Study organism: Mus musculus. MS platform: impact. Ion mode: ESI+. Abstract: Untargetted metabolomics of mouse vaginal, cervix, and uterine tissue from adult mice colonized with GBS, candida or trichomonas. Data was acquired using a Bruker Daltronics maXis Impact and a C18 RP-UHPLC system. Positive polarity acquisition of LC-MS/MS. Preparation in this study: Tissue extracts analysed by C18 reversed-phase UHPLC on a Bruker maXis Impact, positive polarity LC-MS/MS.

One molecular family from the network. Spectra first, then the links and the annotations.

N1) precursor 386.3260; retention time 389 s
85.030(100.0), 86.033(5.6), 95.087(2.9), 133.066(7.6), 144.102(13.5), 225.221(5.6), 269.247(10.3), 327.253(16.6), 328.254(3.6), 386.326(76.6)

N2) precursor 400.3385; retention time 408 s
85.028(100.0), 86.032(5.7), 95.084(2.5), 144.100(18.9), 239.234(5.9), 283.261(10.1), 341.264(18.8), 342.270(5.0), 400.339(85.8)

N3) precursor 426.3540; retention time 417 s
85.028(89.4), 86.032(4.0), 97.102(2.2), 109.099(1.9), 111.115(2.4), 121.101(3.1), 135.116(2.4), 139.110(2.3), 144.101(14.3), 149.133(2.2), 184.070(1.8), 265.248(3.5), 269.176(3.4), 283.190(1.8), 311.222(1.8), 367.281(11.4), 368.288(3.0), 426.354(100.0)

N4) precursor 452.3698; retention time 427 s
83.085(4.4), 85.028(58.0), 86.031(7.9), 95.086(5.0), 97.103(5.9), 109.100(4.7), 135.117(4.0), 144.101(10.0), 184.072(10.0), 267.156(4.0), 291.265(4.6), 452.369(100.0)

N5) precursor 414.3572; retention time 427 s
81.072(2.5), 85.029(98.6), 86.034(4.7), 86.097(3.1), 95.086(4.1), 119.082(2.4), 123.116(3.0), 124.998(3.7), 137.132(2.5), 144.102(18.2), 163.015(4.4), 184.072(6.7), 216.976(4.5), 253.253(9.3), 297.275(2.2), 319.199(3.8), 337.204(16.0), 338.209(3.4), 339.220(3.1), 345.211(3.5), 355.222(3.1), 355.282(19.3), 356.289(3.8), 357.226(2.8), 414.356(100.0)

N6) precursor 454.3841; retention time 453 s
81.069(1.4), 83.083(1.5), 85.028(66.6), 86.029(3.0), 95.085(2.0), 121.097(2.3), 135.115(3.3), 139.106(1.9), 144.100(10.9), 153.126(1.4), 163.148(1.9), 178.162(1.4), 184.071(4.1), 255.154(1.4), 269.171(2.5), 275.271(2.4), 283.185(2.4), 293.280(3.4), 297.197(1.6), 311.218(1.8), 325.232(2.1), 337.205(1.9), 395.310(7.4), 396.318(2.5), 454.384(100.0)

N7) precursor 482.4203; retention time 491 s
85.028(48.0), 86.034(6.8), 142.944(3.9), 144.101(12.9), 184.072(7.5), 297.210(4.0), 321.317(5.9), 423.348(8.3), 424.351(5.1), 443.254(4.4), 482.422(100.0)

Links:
N1 to N2: +14.012, +CH2
N1 to N7: +96.094, +C7H12
N1 to N5: +28.031, +C2H4
N6 to N7: +28.036, +C2H4
N4 to N7: +30.050, +C2H6
N3 to N6: +28.030, +C2H4

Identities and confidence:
N1: acylcarnitine; CAR 15:0; C22H43NO4; [M+H]+.
N2: Peaks explained: 341.264 C20H37O4+, 144.100 C7H14NO2+, 85.028 C4H5O2+. Ion formula C23H46NO4+; adduct and structure open. Likely class: Fatty Acyls.
N7: [M+H]+ of CAR 22:1, C29H55NO4 (rule-based lipid annotation). Double-bond position and branching are not determined.
N5: [M+H]+ of CAR 17:0, C24H47NO4 (rule-based lipid annotation).
N6: CAR 20:1, C27H51NO4, [M+H]+; acylcarnitine by its class-specific fragments.
N4: Ion formula C27H50NO4+; adduct and structure open. Likely class: Fatty Acyls.
N3: C25H47NO4, seen as [M+H]+: CAR 18:1. The chain is known only by its carbons and double bonds.
